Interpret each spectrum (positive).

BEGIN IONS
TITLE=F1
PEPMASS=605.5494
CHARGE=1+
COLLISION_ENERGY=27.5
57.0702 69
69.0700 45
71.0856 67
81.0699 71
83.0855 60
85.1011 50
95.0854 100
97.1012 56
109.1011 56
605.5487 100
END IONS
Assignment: Ion formula C39H73O4+; adduct and structure open. Class: Glycerolipids. Confidence 1.00. RT 25.3 min.
Assigned peaks: 605.5487 precursor | 109.1011 C8H13+ | 97.1012 C7H13+ | 95.0854 C7H11+ | 85.1011 C6H13+ | 83.0855 C6H11+ | 81.0699 C6H9+ | 71.0856 C5H11+ | 69.0700 C5H9+ | 57.0702 C4H9+

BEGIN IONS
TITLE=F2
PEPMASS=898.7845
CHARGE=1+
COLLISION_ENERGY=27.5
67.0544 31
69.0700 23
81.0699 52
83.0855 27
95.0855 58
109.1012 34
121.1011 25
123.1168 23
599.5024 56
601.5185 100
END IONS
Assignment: C57H104NO6+; most likely C57H100O6 as [M+NH4]+. No structure assigned. Class: Glycerolipids. Confidence 0.95. RT 25.2 min.
Assigned peaks: 601.5185 C39H69O4+ | 599.5024 C39H67O4+ | 123.1168 C9H15+ | 121.1011 C9H13+ | 109.1012 C8H13+ | 95.0855 C7H11+ | 83.0855 C6H11+ | 81.0699 C6H9+ | 69.0700 C5H9+ | 67.0544 C5H7+

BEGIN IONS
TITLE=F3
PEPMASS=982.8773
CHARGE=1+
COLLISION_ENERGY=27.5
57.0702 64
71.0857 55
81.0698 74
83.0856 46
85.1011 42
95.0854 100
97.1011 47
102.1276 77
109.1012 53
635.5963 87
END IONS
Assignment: Ion formula C63H116NO6+; adduct and structure open. Class: Glycerolipids. Confidence 0.98. RT 25.2 min.
Assigned peaks: 635.5963 C41H79O4+ | 109.1012 C8H13+ | 97.1011 C7H13+ | 95.0854 C7H11+ | 85.1011 C6H13+ | 83.0856 C6H11+ | 81.0698 C6H9+ | 71.0857 C5H11+ | 57.0702 C4H9+

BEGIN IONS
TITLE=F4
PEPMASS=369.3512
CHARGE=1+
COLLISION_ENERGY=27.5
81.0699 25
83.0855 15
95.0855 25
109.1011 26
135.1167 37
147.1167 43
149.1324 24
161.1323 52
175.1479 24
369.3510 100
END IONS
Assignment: Ion formula C27H45+; adduct and structure open. Class: Steroids and steroid derivatives. Confidence 1.00. RT 25.3 min.
Assigned peaks: 369.3510 precursor | 175.1479 C13H19+ (loss of C14H26) | 161.1323 C12H17+ | 149.1324 C11H17+ | 147.1167 C11H15+ | 135.1167 C10H15+ | 109.1011 C8H13+ | 95.0855 C7H11+ | 83.0855 C6H11+ | 81.0699 C6H9+

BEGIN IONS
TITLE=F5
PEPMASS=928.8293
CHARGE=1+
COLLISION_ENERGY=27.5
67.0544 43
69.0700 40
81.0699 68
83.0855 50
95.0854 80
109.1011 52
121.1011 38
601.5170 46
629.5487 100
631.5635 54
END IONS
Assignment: Level 3: TG 56:4 | C59H106O6 | [M+NH4]+. RT 25.3 min.
Assigned peaks: 631.5635 C41H75O4+ | 629.5487 C41H73O4+ | 601.5170 C39H69O4+ | 121.1011 C9H13+ | 109.1011 C8H13+ | 95.0854 C7H11+ | 83.0855 C6H11+ | 81.0699 C6H9+ | 69.0700 C5H9+ | 67.0544 C5H7+

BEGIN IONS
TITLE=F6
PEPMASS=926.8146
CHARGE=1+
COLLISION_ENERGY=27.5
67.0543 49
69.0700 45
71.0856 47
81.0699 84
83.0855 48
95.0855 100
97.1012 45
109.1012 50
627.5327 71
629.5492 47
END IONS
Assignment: Ion formula C57H109NNaO6+; adduct and structure open. This ion alone may not settle the call. Confidence 0.96. RT 25.3 min.
Assigned peaks: 627.5327 C39H72NaO4+ | 109.1012 C8H13+ | 97.1012 C7H13+ | 95.0855 C7H11+ | 83.0855 C6H11+ | 81.0699 C6H9+ | 71.0856 C5H11+ | 69.0700 C5H9+ | 67.0543 C5H7+

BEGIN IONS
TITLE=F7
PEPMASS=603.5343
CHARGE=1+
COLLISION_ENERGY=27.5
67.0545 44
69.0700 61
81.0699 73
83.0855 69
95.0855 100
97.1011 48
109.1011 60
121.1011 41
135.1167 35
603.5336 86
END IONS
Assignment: Ion formula C39H71O4+; adduct and structure open. Class: Glycerolipids. Confidence 1.00. RT 25.3 min.
Assigned peaks: 603.5336 precursor | 135.1167 C10H15+ | 121.1011 C9H13+ | 109.1011 C8H13+ | 97.1011 C7H13+ | 95.0855 C7H11+ | 83.0855 C6H11+ | 81.0699 C6H9+ | 69.0700 C5H9+ | 67.0545 C5H7+

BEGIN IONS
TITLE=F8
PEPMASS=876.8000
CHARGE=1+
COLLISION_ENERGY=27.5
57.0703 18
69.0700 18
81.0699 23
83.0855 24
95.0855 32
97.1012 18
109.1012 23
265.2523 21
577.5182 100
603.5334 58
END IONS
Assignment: Level 3: TG 52:2 | C55H102O6 | [M+NH4]+. RT 25.3 min.
Assigned peaks: 603.5334 C39H71O4+ | 577.5182 C37H69O4+ | 265.2523 C18H33O+ | 109.1012 C8H13+ | 97.1012 C7H13+ | 95.0855 C7H11+ | 83.0855 C6H11+ | 81.0699 C6H9+ | 69.0700 C5H9+ | 57.0703 C4H9+

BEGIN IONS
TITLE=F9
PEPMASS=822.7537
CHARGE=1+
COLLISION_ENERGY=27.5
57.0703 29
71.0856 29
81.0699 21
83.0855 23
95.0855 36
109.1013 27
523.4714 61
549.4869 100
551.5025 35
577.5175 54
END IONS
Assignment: [M+NH4]+ of TG 48:1, C51H96O6 (rule-based lipid annotation). RT 25.3 min.
Assigned peaks: 577.5175 C37H69O4+ | 551.5025 C35H67O4+ | 549.4869 C35H65O4+ | 523.4714 C33H63O4+ | 109.1013 C8H13+ | 95.0855 C7H11+ | 83.0855 C6H11+ | 81.0699 C6H9+ | 71.0856 C5H11+ | 57.0703 C4H9+

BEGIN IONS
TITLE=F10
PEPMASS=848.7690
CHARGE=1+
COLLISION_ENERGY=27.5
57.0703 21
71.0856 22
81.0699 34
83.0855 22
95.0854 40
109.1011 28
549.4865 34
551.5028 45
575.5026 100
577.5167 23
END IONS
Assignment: triacylglycerol; TG 50:2; C53H98O6; [M+NH4]+. Only the total of carbons and double bonds is known. RT 25.2 min.
Assigned peaks: 577.5167 C37H69O4+ | 575.5026 C37H67O4+ | 551.5028 C35H67O4+ | 549.4865 C35H65O4+ | 109.1011 C8H13+ | 95.0854 C7H11+ | 83.0855 C6H11+ | 81.0699 C6H9+ | 71.0856 C5H11+ | 57.0703 C4H9+

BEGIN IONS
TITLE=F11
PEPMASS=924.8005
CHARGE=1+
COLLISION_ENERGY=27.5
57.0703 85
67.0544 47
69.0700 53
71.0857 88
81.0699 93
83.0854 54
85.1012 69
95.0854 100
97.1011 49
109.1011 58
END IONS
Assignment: Ion formula C59H106NO6+; adduct and structure open. Class: Glycerolipids. Confidence 0.98. RT 25.3 min.
Assigned peaks: 109.1011 C8H13+ | 97.1011 C7H13+ | 95.0854 C7H11+ | 85.1012 C6H13+ | 83.0854 C6H11+ | 81.0699 C6H9+ | 71.0857 C5H11+ | 69.0700 C5H9+ | 67.0544 C5H7+ | 57.0703 C4H9+

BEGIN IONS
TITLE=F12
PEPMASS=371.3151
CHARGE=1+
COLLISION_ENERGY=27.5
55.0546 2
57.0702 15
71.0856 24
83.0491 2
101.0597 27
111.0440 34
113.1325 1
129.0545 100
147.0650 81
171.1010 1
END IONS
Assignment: Di(2-ethylhexyl) adipate, C22H42O4, [M+H]+, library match (level 2). SMILES C(OC(=O)CCCCC(=O)OCC(CC)CCCC)C(CC)CCCC. Class: Lipids and lipid-like molecules > Fatty Acyls. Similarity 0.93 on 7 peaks. RT 25.3 min.
Assigned peaks: 147.0650 C6H11O4+ | 129.0545 C6H9O3+ | 111.0440 C6H7O2+ | 101.0597 C5H9O2+ | 71.0856 C5H11+ | 57.0702 C4H9+ (piece *CCCC) | 55.0546 C4H7+

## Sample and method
Instrument: Thermo Q Exactive Orbitrap
Study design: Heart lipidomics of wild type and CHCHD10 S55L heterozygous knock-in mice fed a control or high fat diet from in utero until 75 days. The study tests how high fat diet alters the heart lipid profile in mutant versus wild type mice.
Run details: method: positive mode; run type: pooled QC; chromatography: Reversed phase; Imtakt Cadenza CD-C18 (150 x 2.1mm, 3um); treatment: High Fat Diet; genotype: WT
Data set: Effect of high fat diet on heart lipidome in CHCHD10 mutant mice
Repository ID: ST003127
